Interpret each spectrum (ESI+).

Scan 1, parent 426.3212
105.075 = 9 / 131.086 = 11 <C10H11+> / 145.100 = 22 <C11H13+> / 159.117 = 12 <C12H15+> / 161.133 = 9 <C12H17+> / 211.147 = 10 <C16H19+> / 213.162 = 13 <C16H21+> / 227.179 = 12 <C17H23+> / 245.153 = 17 / 247.170 = 13 / 337.249 = 9 / 355.263 = 100 <C24H35O2+ (loss of H9NO3)> / 356.267 = 29 / 373.275 = 11 <C24H37O3+ (loss of 2 H2O + NH3)>
Call: [M+NH4]+ of C24H40O5: cholic acid, CC(CCC(=O)O)C1CCC2C3C(O)CC4CC(O)CCC4(C)C3CC(O)C12C, or an isomer much like it. Retention 304 s.
Chance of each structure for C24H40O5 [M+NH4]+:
cholic acid, CC(CCC(=O)O)C1CCC2C3C(O)CC4CC(O)CCC4(C)C3CC(O)C12C: 33%
CC(CCC(=O)O)C1C(O)CC2C3C(O)CC4CCCCC4(C)C3CC(O)C21C: 6%
CC(CCC(=O)O)C1CC(O)C2C3CCC4CC(O)CCC4(C)C3C(O)CC12C: 6%
avicholic acid, CC(CCC(=O)O)C1C(O)CC2C3C(O)CC4CC(O)CCC4(C)C3CCC21C: 5%
CC(CCC(=O)O)C1CCC2C3C(O)CC4CC(O)CCC4(C)C3C(O)CC12C: 3%
none of these: 47%

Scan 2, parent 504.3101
93.069 = 13 <C7H9+> / 95.083 = 21 / 119.086 = 14 <C9H11+> / 120.089 = 13 / 135.118 = 20 / 143.888 = 11 / 154.091 = 12 / 159.113 = 11 / 164.978 = 11 / 261.185 = 13 <C17H25O2+> / 339.294 = 20 / 340.315 = 11 / 363.286 = 100 <C23H39O3+> / 364.296 = 14 <C19H43NO3P+>
Call: lysophosphatidylethanolamine; LPE 20:3; C25H46NO7P; [M+H]+. Retention 370 s.

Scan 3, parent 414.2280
109.102 = 10 / 113.057 = 11 / 119.085 = 100 <C9H11+> / 120.087 = 11 / 133.063 = 13 / 135.080 = 53 <C9H11O+> / 158.159 = 10 / 180.958 = 11 / 216.977 = 19 / 256.010 = 10 / 269.281 = 10 / 279.159 = 10 <C16H23O4+> / 319.336 = 10 / 324.325 = 16
Call: The ion is C24H32NO5+. Retention 396 s.

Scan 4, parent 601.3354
133.085 = 7 <C6H13O3+> / 155.010 = 27 <C3H8O5P+> / 173.021 = 6 <C3H10O6P+> / 177.120 = 4 / 261.038 = 7 / 267.268 = 5 <C18H35O+> / 321.237 = 4 / 335.072 = 11 <C9H20O11P+> / 341.305 = 100 <C21H41O3+> / 342.311 = 33 / 359.171 = 4 / 429.322 = 5 <C24H45O6+> / 461.274 = 5 <C23H41O9+> / 528.385 = 5
Call: Lipid LPI 18:0 (C27H53O12P, [M+H]+); chains and positions are not fixed. Retention 397 s.

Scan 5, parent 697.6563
184.069 = 3 / 239.102 = 5 / 309.177 = 4 / 337.268 = 6 / 339.279 = 3 / 359.309 = 4 / 360.323 = 100 <C22H43NNaO+> / 360.384 = 3 / 361.323 = 26 <C23H41N2O+> / 362.329 = 12 <C23H42N2O+•> / 558.479 = 3 / 657.471 = 3 / 697.653 = 3 <precursor>
Call: The ion is C44H86N2NaO2+. Another ion of the same compound would help confirm this. Retention 551 s.

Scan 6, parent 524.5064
178.177 = 14 / 181.108 = 16 / 237.079 = 14 / 240.258 = 15 / 250.253 = 100 <C17H32N+> / 251.263 = 28 / 264.270 = 54 / 265.272 = 13 / 268.261 = 46 / 269.258 = 13 / 284.291 = 14 / 293.296 = 15 / 522.564 = 33 / 522.597 = 25
Call: Level 3: Cer 33:1;O2 | C33H65NO3 | [M+H]+. Retention 639 s.

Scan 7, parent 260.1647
110.059 = 6 <C6H8NO+> / 130.064 = 5 / 146.059 = 12 <C9H8NO+> / 175.063 = 100 <C10H9NO2+•> / 176.068 = 11 / 186.055 = 5 / 187.051 = 7 / 188.070 = 17 <C11H10NO2+ (loss of C5H12)> / 190.079 = 5 / 200.093 = 5 / 201.073 = 5 / 202.089 = 8 / 258.150 = 8 / 260.163 = 86 <precursor>
Call: Ion C16H22NO2+, likely [M+H]+ of C16H21NO2; structure open. Retention 693 s.
Chance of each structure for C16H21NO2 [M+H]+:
2-heptyl-3-hydroxy-4(1H)-Quinolone, CCCCCCCc1nc2ccccc2c(O)c1O: 18%
none of these: 82%

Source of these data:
Source given for the study: Pseudomonas aeruginosa group
Acquired on: maXis
Study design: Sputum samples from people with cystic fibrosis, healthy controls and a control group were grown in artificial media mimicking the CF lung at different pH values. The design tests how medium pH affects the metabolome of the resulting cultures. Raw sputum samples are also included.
Sample: material: sputum culture in artificial CF medium; health: cystic fibrosis; setting: pH 6.5
Project: WinCF pH Experiments
Repository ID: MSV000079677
